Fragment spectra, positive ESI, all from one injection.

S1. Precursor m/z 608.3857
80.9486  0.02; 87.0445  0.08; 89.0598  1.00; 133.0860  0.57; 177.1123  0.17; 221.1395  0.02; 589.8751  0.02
C26H54O14, [M+NH4]+: HO-PEG13-OH or an isomer (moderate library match). OCCOCCOCCOCCOCCOCCOCCOCCOCCOCCOCCOCCOCCO. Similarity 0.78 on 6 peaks. Observed at 130 s.

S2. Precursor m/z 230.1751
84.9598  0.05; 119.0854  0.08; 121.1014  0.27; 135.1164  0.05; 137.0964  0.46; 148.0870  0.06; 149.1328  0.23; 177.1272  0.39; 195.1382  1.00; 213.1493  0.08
Ion C12H24NO3+, likely [M+NH4]+ of C12H20O3; structure open. Observed at 169 s.

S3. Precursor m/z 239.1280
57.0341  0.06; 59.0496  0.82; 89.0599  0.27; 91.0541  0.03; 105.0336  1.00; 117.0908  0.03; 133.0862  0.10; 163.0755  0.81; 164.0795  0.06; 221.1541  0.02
Assigned ions: 163.0755 C10H11O2+, 105.0336 C7H5O+, 89.0599 C4H9O2+, 59.0496 C3H7O+. Ion C13H19O4+, likely [M+H]+ of C13H18O4; structure open. Observed at 185 s.
Candidates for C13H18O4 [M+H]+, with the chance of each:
- 2-[2-(2-methoxyethoxy)ethoxy]-1-phenylethanone, COCCOCCOCC(=O)c1ccccc1, p=14%
- 1-(2-hydroxypropoxy)propan-2-yl benzoate, CC(O)COCC(C)OC(=O)c1ccccc1, p=9%
- none of these, p=77%

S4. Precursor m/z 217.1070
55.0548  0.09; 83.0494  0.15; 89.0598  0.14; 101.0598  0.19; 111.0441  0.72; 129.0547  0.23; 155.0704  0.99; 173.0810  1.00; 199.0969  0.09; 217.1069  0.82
The ion is C10H17O5+. Observed at 123 s.

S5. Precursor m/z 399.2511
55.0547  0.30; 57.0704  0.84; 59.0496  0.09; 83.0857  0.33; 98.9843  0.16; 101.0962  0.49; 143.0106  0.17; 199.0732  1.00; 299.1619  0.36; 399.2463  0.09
Main product ions: 199.0732 C6H16O5P+, 57.0704 C4H9+. Best structure, with high confidence: Tri(butoxyethyl)phosphate, CCCCOCCOP(=O)(OCCOCCCC)OCCOCCCC (C18H39O7P, [M+H]+). Likely class: Organic phosphoric acids and derivatives. Observed at 272 s.
Candidates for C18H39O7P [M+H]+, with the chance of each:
- Tri(butoxyethyl)phosphate, CCCCOCCOP(=O)(OCCOCCCC)OCCOCCCC, p=97%
- none of these, p=3%

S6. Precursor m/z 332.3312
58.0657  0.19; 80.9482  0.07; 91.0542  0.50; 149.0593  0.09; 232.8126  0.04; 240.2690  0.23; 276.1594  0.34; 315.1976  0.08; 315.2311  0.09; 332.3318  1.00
The ion is C23H42N+. Likely class: Benzene and substituted derivatives. Observed at 254 s.

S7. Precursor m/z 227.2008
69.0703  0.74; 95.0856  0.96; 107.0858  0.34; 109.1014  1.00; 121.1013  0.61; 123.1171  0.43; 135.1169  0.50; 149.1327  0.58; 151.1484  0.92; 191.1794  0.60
Ion C14H27O2+, likely [M+H]+ of C14H26O2; structure open. Observed at 234 s.

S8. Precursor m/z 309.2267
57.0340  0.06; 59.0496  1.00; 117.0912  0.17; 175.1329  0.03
Fragment formulas: 117.0912 C6H13O2+, 59.0496 C3H7O+, 57.0340 C3H5O+. Ion C15H33O6+, likely [M+H]+ of C15H32O6; structure open. Likely class: Organooxygen compounds. Observed at 148 s.
Candidates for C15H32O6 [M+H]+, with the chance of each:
- PPG (5), CC(O)COC(C)COC(C)COC(C)COC(C)CO, p=28%
- CC(O)COCC(C)OC(C)COCC(C)OC(C)CO, p=8%
- CC(O)COC(C)COCC(C)OCC(C)OCC(C)O, p=4%
- OCCCOCCCOCCCOCCCOCCCO, p=3%
- none of these, p=57%

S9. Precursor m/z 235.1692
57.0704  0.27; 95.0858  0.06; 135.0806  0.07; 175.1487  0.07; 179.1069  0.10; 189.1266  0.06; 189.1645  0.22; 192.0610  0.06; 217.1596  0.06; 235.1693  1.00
Assigned ions: 189.1645 C14H21+, 179.1069 C11H15O2+, 57.0704 C4H9+. The ion is C15H23O2+. Observed at 211 s.

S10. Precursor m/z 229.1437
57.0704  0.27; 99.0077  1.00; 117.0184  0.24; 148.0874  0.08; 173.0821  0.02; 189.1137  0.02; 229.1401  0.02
Ion C12H21O4+, likely [M+H]+ of C12H20O4; structure open. Likely class: Fatty Acyls. Observed at 253 s.
Candidates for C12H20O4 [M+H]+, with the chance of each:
- bis(2-methylpropyl) (E)-but-2-enedioate, CC(C)COC(=O)C=CC(=O)OCC(C)C, p=30%
- Dibutyl maleate, CCCCOC(=O)C=CC(=O)OCCCC, p=29%
- bis(2-methylpropyl) 2-methylidenepropanedioate, C=C(C(=O)OCC(C)C)C(=O)OCC(C)C, p=5%
- none of these, p=36%

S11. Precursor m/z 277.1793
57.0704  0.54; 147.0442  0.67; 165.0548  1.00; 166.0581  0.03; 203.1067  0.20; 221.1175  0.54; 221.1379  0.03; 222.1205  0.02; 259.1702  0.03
The ion is C17H25O3+. Likely class: Cinnamic acids and derivatives. Observed at 247 s.

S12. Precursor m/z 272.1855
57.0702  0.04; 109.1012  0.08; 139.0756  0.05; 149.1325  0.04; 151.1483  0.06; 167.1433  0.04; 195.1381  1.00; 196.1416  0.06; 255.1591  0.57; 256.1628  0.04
The ion is C14H26NO4+. Observed at 203 s.

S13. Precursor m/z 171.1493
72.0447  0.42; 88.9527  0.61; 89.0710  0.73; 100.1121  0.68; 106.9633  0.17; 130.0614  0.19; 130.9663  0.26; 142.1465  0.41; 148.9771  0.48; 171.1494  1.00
Ion C9H19N2O+, likely [M+H]+ of C9H18N2O; structure open. Observed at 212 s.
Candidates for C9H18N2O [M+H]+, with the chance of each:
- 3-Cyclohexyl-1,1-dimethylurea, CN(C)C(=O)NC1CCCCC1, p=33%
- 1-Cyclohexyl-3-ethylurea, CCNC(=O)NC1CCCCC1, p=4%
- none of these, p=63%

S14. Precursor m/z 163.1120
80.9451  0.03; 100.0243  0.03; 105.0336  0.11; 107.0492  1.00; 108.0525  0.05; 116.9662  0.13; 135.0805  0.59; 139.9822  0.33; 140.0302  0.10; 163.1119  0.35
The ion is C11H15O+. Observed at 187 s.

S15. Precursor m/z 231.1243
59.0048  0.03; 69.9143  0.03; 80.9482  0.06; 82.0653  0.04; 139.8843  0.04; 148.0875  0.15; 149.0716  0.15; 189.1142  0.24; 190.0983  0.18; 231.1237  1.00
Fragment formulas: 190.0983 C10H12N3O+, 189.1142 C10H13N4+, 149.0716 C8H9N2O+, 148.0875 C8H10N3+. The ion is C12H15N4O+. Observed at 265 s.

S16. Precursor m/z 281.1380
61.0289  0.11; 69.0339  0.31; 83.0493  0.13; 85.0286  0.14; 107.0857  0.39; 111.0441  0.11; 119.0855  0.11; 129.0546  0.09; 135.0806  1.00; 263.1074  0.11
The ion is C15H21O5+. Observed at 232 s.
Candidates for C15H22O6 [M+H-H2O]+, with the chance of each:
- Cc1ccc(C2OC(CO)C(O)C(C(O)CO)O2)cc1C, p=27%
- Cc1ccc(C2OCC(O)C(C(O)C(O)CO)O2)cc1C, p=9%
- Cc1ccc(C2OCC(O)C(C(O)C(O)CO)O2)c(C)c1, p=7%
- none of these, p=57%

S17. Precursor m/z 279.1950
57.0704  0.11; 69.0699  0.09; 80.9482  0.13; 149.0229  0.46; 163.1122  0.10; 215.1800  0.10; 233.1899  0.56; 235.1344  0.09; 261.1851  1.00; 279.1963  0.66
The ion is C17H27O3+. Observed at 228 s.

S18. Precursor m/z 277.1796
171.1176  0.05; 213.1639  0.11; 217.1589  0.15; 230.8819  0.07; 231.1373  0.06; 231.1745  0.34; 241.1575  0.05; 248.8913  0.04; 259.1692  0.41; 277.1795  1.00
The ion is C17H25O3+. Observed at 204 s.

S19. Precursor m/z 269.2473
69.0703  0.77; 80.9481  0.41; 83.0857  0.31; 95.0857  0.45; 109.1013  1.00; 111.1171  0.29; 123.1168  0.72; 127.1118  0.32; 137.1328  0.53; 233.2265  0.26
Ion C17H33O2+, likely [M+H]+ of C17H32O2; structure open. Observed at 276 s.
Candidates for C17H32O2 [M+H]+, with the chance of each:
- CC(O)CC1C(C)(O)CCC2C(C)(C)CCCC21C, p=16%
- none of these, p=84%

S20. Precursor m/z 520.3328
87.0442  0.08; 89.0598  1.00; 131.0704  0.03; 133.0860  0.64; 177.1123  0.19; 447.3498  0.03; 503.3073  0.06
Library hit: undecaethylene glycol; C22H46O12; [M+NH4]+; OCCOCCOCCOCCOCCOCCOCCOCCOCCOCCOCCO. Observed at 123 s.

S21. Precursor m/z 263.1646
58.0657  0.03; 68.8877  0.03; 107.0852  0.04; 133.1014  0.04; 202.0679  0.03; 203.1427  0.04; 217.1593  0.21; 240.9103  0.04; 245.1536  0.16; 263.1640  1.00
The ion is C16H23O3+. Observed at 188 s.

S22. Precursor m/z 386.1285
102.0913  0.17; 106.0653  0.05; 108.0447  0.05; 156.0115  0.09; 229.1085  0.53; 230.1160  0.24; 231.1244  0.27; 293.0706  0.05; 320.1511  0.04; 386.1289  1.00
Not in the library, but it fragments like Sulfapyrazole (Cc1cc(NS(=O)(=O)c2ccc(N)cc2)n(-c2ccccc2)n1) offset by +57.0215 = +C2H3NO. That gives C18H19N5O3S ([M+H]+). The scaffold is a hypothesis. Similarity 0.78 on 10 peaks. Observed at 216 s.

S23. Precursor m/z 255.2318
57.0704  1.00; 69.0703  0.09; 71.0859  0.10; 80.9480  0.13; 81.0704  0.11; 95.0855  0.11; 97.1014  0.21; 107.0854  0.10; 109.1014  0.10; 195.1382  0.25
The ion is C16H31O2+. Observed at 255 s.

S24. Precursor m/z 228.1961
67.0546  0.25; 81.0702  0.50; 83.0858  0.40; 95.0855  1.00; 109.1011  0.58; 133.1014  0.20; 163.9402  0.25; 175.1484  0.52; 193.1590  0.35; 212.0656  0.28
Fragment formulas: 175.1484 C13H19+, 109.1011 C8H13+, 95.0855 C7H11+, 81.0702 C6H9+. The ion is C13H26NO2+. Observed at 195 s.

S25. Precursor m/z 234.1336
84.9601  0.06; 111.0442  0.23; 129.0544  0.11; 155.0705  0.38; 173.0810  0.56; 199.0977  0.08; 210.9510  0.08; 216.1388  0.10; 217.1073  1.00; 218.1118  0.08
Fragment formulas: 217.1073 C10H17O5+, 199.0977 C10H15O4+, 173.0810 C8H13O4+, 155.0705 C8H11O3+, 129.0544 C6H9O3+, 111.0442 C6H7O2+. The ion is C10H20NO5+. Observed at 124 s.

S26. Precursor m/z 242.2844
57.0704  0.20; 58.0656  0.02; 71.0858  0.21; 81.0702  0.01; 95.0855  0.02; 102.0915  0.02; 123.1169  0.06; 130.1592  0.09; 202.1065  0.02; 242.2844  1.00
The ion is C16H36N+. Likely class: Organonitrogen compounds. Observed at 223 s.

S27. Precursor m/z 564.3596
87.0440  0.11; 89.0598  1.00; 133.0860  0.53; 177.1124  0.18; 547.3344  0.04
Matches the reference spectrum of dodecaethylene glycol. Formula C24H50O13, ion [M+NH4]+, structure OCCOCCOCCOCCOCCOCCOCCOCCOCCOCCOCCOCCO. Belongs to Organic oxygen compounds > Organooxygen compounds. Observed at 126 s.

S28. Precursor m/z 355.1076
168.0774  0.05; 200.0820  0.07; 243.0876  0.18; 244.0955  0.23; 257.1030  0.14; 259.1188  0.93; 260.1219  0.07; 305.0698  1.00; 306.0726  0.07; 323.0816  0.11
Ion C14H19N4O5S+, likely [M+H]+ of C14H18N4O5S; structure open. Observed at 176 s.

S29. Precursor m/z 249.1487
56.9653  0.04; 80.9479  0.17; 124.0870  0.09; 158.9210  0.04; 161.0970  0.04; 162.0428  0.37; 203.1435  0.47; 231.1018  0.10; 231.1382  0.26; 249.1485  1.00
Main product ions: 231.1382 C15H19O2+, 203.1435 C14H19O+. The ion is C15H21O3+. Observed at 178 s.
Candidates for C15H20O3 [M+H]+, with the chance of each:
- Terrecyclic Acid, C=C1C(=O)CC2C3CCC(C(=O)O)C12CC3(C)C, p=16%
- none of these, p=84%

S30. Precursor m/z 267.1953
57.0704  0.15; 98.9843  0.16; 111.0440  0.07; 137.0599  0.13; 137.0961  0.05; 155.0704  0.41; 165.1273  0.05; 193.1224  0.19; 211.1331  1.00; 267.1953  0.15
The ion is C16H27O3+. Observed at 261 s.

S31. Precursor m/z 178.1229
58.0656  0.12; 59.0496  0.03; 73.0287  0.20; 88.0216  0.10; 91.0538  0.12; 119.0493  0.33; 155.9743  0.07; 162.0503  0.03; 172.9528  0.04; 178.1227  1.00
The ion is C11H16NO+. Observed at 146 s.
Candidates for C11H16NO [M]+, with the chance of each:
- trimethyl(phenacyl)azanium, C[N+](C)(C)CC(=O)c1ccccc1, p=40%
- (2-formylphenyl)methyl-trimethylazanium, C[N+](C)(C)Cc1ccccc1C=O, p=14%
- (3-formylphenyl)methyl-trimethylazanium, C[N+](C)(C)Cc1cccc(C=O)c1, p=10%
- (4-formylphenyl)methyl-trimethylazanium, C[N+](C)(C)Cc1ccc(C=O)cc1, p=3%
- none of these, p=33%

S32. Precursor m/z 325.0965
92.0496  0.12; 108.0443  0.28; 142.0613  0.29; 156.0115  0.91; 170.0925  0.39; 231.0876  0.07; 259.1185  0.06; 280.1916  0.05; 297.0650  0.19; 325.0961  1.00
Fragment formulas: 170.0925 C7H12N3O2+, 156.0115 C6H6NO2S+, 142.0613 C5H8N3O2+. Ion C13H17N4O4S+, likely [M+H]+ of C13H16N4O4S; structure open. Likely class: Benzene and substituted derivatives. Observed at 175 s.
Candidates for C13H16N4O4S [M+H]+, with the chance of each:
- CCOc1nc(NS(=O)(=O)c2ccc(N)cc2)cc(OC)n1 (in silico), p=9%
- CCOc1cc(NS(=O)(=O)c2ccc(N)cc2)nc(OC)n1 (in silico), p=5%
- CCOc1cc(OC)nc(NS(=O)(=O)c2ccc(N)cc2)n1 (in silico), p=3%
- none of these, p=83%

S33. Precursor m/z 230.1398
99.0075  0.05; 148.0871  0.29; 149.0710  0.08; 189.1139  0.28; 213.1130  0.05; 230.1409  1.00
Peaks explained: 213.1130 C12H13N4+, 189.1139 C10H13N4+, 148.0871 C8H10N3+. The ion is C12H16N5+. Observed at 266 s.

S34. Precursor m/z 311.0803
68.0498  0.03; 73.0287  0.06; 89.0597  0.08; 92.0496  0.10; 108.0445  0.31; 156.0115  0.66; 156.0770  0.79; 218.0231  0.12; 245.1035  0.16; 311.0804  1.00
Neutral formula C12H14N4O4S ([M+H]+); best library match Sulfadimethoxine, SMILES COc1cc(NS(=O)(=O)c2ccc(N)cc2)nc(OC)n1. The spectrum does not separate it from Sulfadoxine (COc1ncnc(NS(=O)(=O)c2ccc(N)cc2)c1OC). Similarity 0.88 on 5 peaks. Observed at 164 s.

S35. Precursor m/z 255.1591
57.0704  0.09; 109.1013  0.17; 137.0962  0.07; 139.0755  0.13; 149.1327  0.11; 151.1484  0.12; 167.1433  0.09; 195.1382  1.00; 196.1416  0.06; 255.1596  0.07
Fragments: 195.1382 C12H19O2+, 139.0755 C8H11O2+, 109.1013 C8H13+. The ion is C14H23O4+. Observed at 202 s.

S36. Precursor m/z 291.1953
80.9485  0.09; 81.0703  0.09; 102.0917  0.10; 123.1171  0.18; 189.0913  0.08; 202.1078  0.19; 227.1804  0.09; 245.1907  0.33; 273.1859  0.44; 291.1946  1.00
The ion is C18H27O3+. Observed at 217 s.

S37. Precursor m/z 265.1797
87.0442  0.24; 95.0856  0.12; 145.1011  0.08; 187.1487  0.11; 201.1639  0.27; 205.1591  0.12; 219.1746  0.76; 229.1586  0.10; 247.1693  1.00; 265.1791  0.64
The ion is C16H25O3+. Observed at 209 s.

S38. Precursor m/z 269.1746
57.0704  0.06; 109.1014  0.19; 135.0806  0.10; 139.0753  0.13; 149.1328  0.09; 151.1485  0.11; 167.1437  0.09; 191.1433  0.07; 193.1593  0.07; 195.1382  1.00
Ion C15H25O4+, likely [M+H]+ of C15H24O4; structure open. Observed at 239 s.

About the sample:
Source given for the study: environmental samples
MS platform: Q Exactive
Preparation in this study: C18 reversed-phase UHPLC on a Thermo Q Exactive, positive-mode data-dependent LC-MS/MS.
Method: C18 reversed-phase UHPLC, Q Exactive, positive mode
Dataset: EMP 500 Metabolomics
